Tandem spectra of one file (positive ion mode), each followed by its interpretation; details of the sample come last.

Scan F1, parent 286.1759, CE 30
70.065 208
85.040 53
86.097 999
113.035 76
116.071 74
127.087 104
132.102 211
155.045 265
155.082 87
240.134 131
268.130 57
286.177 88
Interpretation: Likely formula C13H23N3O4 ([M+H]+, ion C13H24N3O4+). Confidence 0.99. Observed at 5.6 min.
Assigned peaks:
  m/z 286.177 C13H24N3O4+ precursor
  m/z 240.134 C11H18N3O3+
  m/z 155.082 C7H11N2O2+
  m/z 155.045 C6H7N2O3+
  m/z 132.102 C6H14NO2+
  m/z 127.087 C6H11N2O+
  m/z 116.071 C5H10NO2+
  m/z 113.035 C4H5N2O2+
  m/z 86.097 C5H12N+
  m/z 85.040 C3H5N2O+
  m/z 70.065 C4H8N+

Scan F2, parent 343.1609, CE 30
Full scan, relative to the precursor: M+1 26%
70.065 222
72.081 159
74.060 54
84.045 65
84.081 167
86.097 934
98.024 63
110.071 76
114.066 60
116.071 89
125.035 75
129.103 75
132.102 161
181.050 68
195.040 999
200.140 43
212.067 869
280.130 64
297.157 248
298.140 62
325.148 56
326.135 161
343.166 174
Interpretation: Likely formula C14H22N4O6 ([M+H]+, ion C14H23N4O6+). Class: Carboxylic acids and derivatives. Confidence 0.98. Observed at 5.6 min.
Assigned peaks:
  m/z 326.135 C14H20N3O6+
  m/z 298.140 C13H20N3O5+
  m/z 297.157 C13H21N4O4+
  m/z 280.130 C13H18N3O4+
  m/z 212.067 C8H10N3O4+
  m/z 200.140 C9H18N3O2+
  m/z 195.040 C8H7N2O4+
  m/z 181.050 C9H9O4+
  m/z 132.102 C6H14NO2+
  m/z 129.103 C6H13N2O+
  m/z 125.035 C5H5N2O2+
  m/z 116.071 C5H10NO2+
  m/z 114.066 C4H8N3O+
  m/z 110.071 C5H8N3+
  m/z 98.024 C4H4NO2+
  m/z 86.097 C5H12N+
  m/z 84.081 C5H10N+
  m/z 84.045 C4H6NO+
  m/z 74.060 C3H8NO+
  m/z 72.081 C4H10N+
  m/z 70.065 C4H8N+

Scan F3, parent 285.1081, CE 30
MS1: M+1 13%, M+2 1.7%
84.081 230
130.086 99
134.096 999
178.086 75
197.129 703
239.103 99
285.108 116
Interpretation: Ion C12H17N2O6+; neutral C12H16N2O6, RDBE 6; structure open. Observed at 5.6 min.
Assigned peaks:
  m/z 285.108 C12H17N2O6+ precursor
  m/z 239.103 C11H15N2O4+
  m/z 197.129 C10H17N2O2+
  m/z 178.086 C10H12NO2+
  m/z 134.096 C9H12N+
  m/z 130.086 C6H12NO2+
  m/z 84.081 C5H10N+

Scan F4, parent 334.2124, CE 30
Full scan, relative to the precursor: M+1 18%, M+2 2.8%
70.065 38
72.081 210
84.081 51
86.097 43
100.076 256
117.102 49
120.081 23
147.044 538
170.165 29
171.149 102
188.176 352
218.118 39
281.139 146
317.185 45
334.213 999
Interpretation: Likely formula C18H27N3O3 ([M+H]+, ion C18H28N3O3+). Confidence 0.98. Observed at 5.6 min.
Structure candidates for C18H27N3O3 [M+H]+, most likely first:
  CC(=O)NCCCNCCCCNC(=O)C=Cc1ccc(O)cc1 (in silico): 0.19
  other: 0.81
Assigned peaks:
  m/z 334.213 C18H28N3O3+ precursor
  m/z 218.118 C13H16NO2+
  m/z 188.176 C9H22N3O+
  m/z 171.149 C9H19N2O+
  m/z 170.165 C9H20N3+
  m/z 147.044 C9H7O2+
  m/z 120.081 C8H10N+
  m/z 117.102 C5H13N2O+
  m/z 100.076 C5H10NO+
  m/z 86.097 C5H12N+
  m/z 84.081 C5H10N+
  m/z 72.081 C4H10N+
  m/z 70.065 C4H8N+

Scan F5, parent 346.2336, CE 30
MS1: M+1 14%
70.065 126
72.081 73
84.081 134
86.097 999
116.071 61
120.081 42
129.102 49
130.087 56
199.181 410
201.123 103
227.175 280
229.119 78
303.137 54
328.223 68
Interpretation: Likely formula C16H31N3O5 ([M+H]+, ion C16H32N3O5+). Confidence 0.96. Observed at 5.6 min.
Assigned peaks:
  m/z 328.223 C16H30N3O4+
  m/z 229.119 C10H17N2O4+
  m/z 227.175 C12H23N2O2+
  m/z 201.123 C9H17N2O3+
  m/z 199.181 C11H23N2O+
  m/z 130.087 C6H12NO2+
  m/z 129.102 C6H13N2O+
  m/z 120.081 C8H10N+
  m/z 116.071 C5H10NO2+
  m/z 86.097 C5H12N+
  m/z 84.081 C5H10N+
  m/z 72.081 C4H10N+
  m/z 70.065 C4H8N+

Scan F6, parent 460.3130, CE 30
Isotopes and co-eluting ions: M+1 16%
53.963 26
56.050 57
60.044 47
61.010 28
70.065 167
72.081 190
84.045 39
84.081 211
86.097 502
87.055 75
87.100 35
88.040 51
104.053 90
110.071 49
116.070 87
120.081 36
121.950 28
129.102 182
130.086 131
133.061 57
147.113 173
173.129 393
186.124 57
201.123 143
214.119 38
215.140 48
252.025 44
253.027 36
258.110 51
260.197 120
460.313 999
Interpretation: Likely formula C21H41N5O6 ([M+H]+, ion C21H42N5O6+). Confidence 0.95. Observed at 5.7 min.
Assigned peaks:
  m/z 460.313 C21H42N5O6+ precursor
  m/z 260.197 C12H26N3O3+
  m/z 258.110 C12H18O6+•
  m/z 215.140 C10H19N2O3+
  m/z 214.119 C9H16N3O3+
  m/z 201.123 C9H17N2O3+
  m/z 186.124 C8H16N3O2+
  m/z 173.129 C8H17N2O2+
  m/z 147.113 C6H15N2O2+
  m/z 133.061 C4H9N2O3+
  m/z 130.086 C6H12NO2+
  m/z 129.102 C6H13N2O+
  m/z 120.081 C8H10N+
  m/z 116.070 C5H10NO2+
  m/z 110.071 C5H8N3+
  m/z 88.040 C3H6NO2+
  m/z 87.055 C3H7N2O+
  m/z 86.097 C5H12N+
  m/z 84.081 C5H10N+
  m/z 84.045 C4H6NO+
  m/z 72.081 C4H10N+
  m/z 70.065 C4H8N+
  m/z 60.044 C2H6NO+
  m/z 56.050 C3H6N+

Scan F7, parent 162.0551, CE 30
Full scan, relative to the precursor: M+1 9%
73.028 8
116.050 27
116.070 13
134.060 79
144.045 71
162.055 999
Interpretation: Composition C9H8NO2+; not identified further. Confidence 1.00. Observed at 5.7 min.
Assigned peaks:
  m/z 162.055 C9H8NO2+ precursor
  m/z 144.045 C9H6NO+
  m/z 134.060 C8H8NO+
  m/z 116.050 C8H6N+
  m/z 73.028 C3H5O2+

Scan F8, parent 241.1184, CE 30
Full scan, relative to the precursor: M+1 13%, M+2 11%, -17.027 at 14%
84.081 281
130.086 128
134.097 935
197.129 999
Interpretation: Likely formula C11H16N2O4 ([M+H]+, ion C11H17N2O4+). Confidence 0.90. Observed at 5.7 min.
Structure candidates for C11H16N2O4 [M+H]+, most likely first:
  NC(CCCCn1cccc1C(=O)O)C(=O)O (in silico): 0.12
  other: 0.88
Assigned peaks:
  m/z 197.129 C10H17N2O2+
  m/z 134.097 C9H12N+
  m/z 130.086 C6H12NO2+
  m/z 84.081 C5H10N+

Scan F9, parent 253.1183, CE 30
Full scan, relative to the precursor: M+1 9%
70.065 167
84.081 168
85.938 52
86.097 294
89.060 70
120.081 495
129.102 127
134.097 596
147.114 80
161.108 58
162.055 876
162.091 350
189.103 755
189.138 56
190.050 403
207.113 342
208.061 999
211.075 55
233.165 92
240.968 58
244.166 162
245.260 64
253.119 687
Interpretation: Composition C12H17N2O4+; not identified further. Confidence 0.95. Observed at 5.7 min.
Assigned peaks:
  m/z 253.119 C12H17N2O4+ precursor
  m/z 208.061 C10H10NO4+
  m/z 207.113 C11H15N2O2+
  m/z 190.050 C10H8NO3+
  m/z 189.103 C11H13N2O+
  m/z 162.091 C10H12NO+
  m/z 162.055 C9H8NO2+
  m/z 161.108 C10H13N2+
  m/z 134.097 C9H12N+
  m/z 129.102 C6H13N2O+
  m/z 120.081 C8H10N+
  m/z 89.060 C4H9O2+
  m/z 86.097 C5H12N+
  m/z 84.081 C5H10N+
  m/z 70.065 C4H8N+

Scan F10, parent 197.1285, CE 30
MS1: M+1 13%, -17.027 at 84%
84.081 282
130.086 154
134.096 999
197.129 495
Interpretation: Composition C10H17N2O2+; not identified further. Confidence 1.00. Observed at 5.7 min.
Assigned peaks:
  m/z 197.129 C10H17N2O2+ precursor
  m/z 134.096 C9H12N+
  m/z 130.086 C6H12NO2+
  m/z 84.081 C5H10N+

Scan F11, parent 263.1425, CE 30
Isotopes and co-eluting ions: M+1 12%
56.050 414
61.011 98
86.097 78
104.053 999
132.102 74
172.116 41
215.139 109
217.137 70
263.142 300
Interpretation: Likely formula C11H22N2O3S ([M+H]+, ion C11H23N2O3S+). Confidence 1.00. Observed at 5.7 min.
Structure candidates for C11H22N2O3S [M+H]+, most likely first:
  methionylisoleucine, CCC(C)C(NC(=O)C(N)CCSC)C(=O)O: 0.30
  Met-Leu, CSCCC(N)C(=O)NC(CC(C)C)C(=O)O: 0.17
  other: 0.53
Assigned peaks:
  m/z 263.142 C11H23N2O3S+ precursor
  m/z 217.137 C10H21N2OS+
  m/z 215.139 C10H19N2O3+
  m/z 172.116 C9H18NS+
  m/z 132.102 C6H14NO2+
  m/z 104.053 C4H10NS+
  m/z 86.097 C5H12N+
  m/z 61.011 C2H5S+
  m/z 56.050 C3H6N+

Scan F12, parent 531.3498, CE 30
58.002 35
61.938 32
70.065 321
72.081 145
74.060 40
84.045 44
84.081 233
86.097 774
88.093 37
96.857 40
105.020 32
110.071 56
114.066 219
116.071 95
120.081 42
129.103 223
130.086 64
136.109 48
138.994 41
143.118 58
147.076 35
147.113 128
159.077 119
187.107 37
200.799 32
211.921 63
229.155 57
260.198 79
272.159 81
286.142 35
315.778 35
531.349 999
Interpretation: Likely formula C24H46N6O7 ([M+H]+, ion C24H47N6O7+). Confidence 0.94. Observed at 5.7 min.
Assigned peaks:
  m/z 531.349 C24H47N6O7+ precursor
  m/z 272.159 C10H20N6O3+•
  m/z 260.198 C12H26N3O3+
  m/z 229.155 C11H21N2O3+
  m/z 159.077 C6H11N2O3+
  m/z 147.113 C6H15N2O2+
  m/z 147.076 C5H11N2O3+
  m/z 143.118 C7H15N2O+
  m/z 136.109 C4H14N3O2+
  m/z 130.086 C6H12NO2+
  m/z 129.103 C6H13N2O+
  m/z 120.081 C8H10N+
  m/z 116.071 C5H10NO2+
  m/z 114.066 C4H8N3O+
  m/z 110.071 C5H8N3+
  m/z 105.020 C4HN4+
  m/z 86.097 C5H12N+
  m/z 84.081 C5H10N+
  m/z 84.045 C4H6NO+
  m/z 74.060 C3H8NO+
  m/z 72.081 C4H10N+
  m/z 70.065 C4H8N+

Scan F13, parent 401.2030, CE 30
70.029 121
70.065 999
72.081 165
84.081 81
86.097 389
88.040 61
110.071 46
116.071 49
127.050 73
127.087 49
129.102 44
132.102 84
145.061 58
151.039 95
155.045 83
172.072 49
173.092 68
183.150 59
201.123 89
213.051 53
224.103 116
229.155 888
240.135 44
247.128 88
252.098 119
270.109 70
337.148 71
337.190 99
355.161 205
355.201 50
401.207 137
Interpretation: Likely formula C17H28N4O7 ([M+H]+, ion C17H29N4O7+). Confidence 0.94. Observed at 5.7 min.
Assigned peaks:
  m/z 401.207 C17H29N4O7+ precursor
  m/z 355.161 C15H23N4O6+
  m/z 270.109 C11H16N3O5+
  m/z 252.098 C11H14N3O4+
  m/z 240.135 C11H18N3O3+
  m/z 229.155 C11H21N2O3+
  m/z 224.103 C10H14N3O3+
  m/z 213.051 C8H9N2O5+
  m/z 201.123 C9H17N2O3+
  m/z 183.150 C10H19N2O+
  m/z 173.092 C7H13N2O3+
  m/z 172.072 C6H10N3O3+
  m/z 155.045 C6H7N2O3+
  m/z 151.039 C8H7O3+
  m/z 145.061 C5H9N2O3+
  m/z 132.102 C6H14NO2+
  m/z 129.102 C6H13N2O+
  m/z 127.087 C6H11N2O+
  m/z 127.050 C5H7N2O2+
  m/z 116.071 C5H10NO2+
  m/z 110.071 C5H8N3+
  m/z 88.040 C3H6NO2+
  m/z 86.097 C5H12N+
  m/z 84.081 C5H10N+
  m/z 72.081 C4H10N+
  m/z 70.065 C4H8N+
  m/z 70.029 C3H4NO+

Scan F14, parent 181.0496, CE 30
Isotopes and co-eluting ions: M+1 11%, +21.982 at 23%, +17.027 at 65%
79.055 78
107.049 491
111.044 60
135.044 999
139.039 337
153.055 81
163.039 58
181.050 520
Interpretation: Composition C9H9O4+; not identified further. Confidence 1.00. Observed at 5.7 min.
Assigned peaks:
  m/z 181.050 C9H9O4+ precursor
  m/z 163.039 C9H7O3+
  m/z 153.055 C8H9O3+
  m/z 139.039 C7H7O3+
  m/z 135.044 C8H7O2+
  m/z 111.044 C6H7O2+
  m/z 107.049 C7H7O+
  m/z 79.055 C6H7+

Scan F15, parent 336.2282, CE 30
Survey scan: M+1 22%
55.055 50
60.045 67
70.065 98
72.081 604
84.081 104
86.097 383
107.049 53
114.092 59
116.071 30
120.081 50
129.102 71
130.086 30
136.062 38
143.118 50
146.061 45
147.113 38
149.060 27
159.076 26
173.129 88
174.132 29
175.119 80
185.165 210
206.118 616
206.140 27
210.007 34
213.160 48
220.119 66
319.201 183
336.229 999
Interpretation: Likely formula C18H29N3O3 ([M+H]+, ion C18H30N3O3+). Confidence 0.93. Observed at 5.7 min.
Structure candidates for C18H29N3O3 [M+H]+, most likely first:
  CC(=O)NCCCCNCCCNC(=O)CCc1ccc(O)cc1 (in silico): 0.08
  CC(=O)NCCCNCCCCNC(=O)CCc1ccc(O)cc1 (in silico): 0.03
  other: 0.89
Assigned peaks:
  m/z 336.229 C18H30N3O3+ precursor
  m/z 319.201 C18H27N2O3+
  m/z 213.160 C11H21N2O2+
  m/z 206.118 C12H16NO2+
  m/z 185.165 C10H21N2O+
  m/z 173.129 C8H17N2O2+
  m/z 159.076 C6H11N2O3+
  m/z 149.060 C9H9O2+
  m/z 147.113 C6H15N2O2+
  m/z 146.061 C9H8NO+
  m/z 143.118 C7H15N2O+
  m/z 130.086 C6H12NO2+
  m/z 129.102 C6H13N2O+
  m/z 120.081 C8H10N+
  m/z 116.071 C5H10NO2+
  m/z 114.092 C6H12NO+
  m/z 107.049 C7H7O+
  m/z 86.097 C5H12N+
  m/z 84.081 C5H10N+
  m/z 72.081 C4H10N+
  m/z 70.065 C4H8N+
  m/z 60.045 C2H6NO+
  m/z 55.055 C4H7+

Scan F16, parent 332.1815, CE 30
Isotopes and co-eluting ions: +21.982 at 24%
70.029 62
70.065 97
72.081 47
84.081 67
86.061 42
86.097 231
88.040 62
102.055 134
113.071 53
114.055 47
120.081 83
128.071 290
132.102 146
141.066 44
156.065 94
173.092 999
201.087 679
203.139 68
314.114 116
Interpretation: Likely formula C14H25N3O6 ([M+H]+, ion C14H26N3O6+). Confidence 0.99. Observed at 5.7 min.
Assigned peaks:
  m/z 203.139 C9H19N2O3+
  m/z 201.087 C8H13N2O4+
  m/z 173.092 C7H13N2O3+
  m/z 156.065 C7H10NO3+
  m/z 141.066 C6H9N2O2+
  m/z 132.102 C6H14NO2+
  m/z 128.071 C6H10NO2+
  m/z 120.081 C8H10N+
  m/z 114.055 C5H8NO2+
  m/z 113.071 C5H9N2O+
  m/z 102.055 C4H8NO2+
  m/z 88.040 C3H6NO2+
  m/z 86.097 C5H12N+
  m/z 86.061 C4H8NO+
  m/z 84.081 C5H10N+
  m/z 72.081 C4H10N+
  m/z 70.065 C4H8N+
  m/z 70.029 C3H4NO+

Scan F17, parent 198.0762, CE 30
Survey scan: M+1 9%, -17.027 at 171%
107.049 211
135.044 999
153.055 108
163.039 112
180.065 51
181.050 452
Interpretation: Composition C9H12NO4+; not identified further. Confidence 1.00. Observed at 5.8 min.
Assigned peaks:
  m/z 181.050 C9H9O4+
  m/z 180.065 C9H10NO3+
  m/z 163.039 C9H7O3+
  m/z 153.055 C8H9O3+
  m/z 135.044 C8H7O2+
  m/z 107.049 C7H7O+

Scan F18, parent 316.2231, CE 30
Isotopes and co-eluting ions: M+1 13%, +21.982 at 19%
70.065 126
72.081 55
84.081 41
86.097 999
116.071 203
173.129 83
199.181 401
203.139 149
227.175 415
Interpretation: Likely formula C15H29N3O4 ([M+H]+, ion C15H30N3O4+). Confidence 0.98. Observed at 5.8 min.
Assigned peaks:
  m/z 227.175 C12H23N2O2+
  m/z 203.139 C9H19N2O3+
  m/z 199.181 C11H23N2O+
  m/z 173.129 C8H17N2O2+
  m/z 116.071 C5H10NO2+
  m/z 86.097 C5H12N+
  m/z 84.081 C5H10N+
  m/z 72.081 C4H10N+
  m/z 70.065 C4H8N+

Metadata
MS platform: Thermo Q Exactive Orbitrap
This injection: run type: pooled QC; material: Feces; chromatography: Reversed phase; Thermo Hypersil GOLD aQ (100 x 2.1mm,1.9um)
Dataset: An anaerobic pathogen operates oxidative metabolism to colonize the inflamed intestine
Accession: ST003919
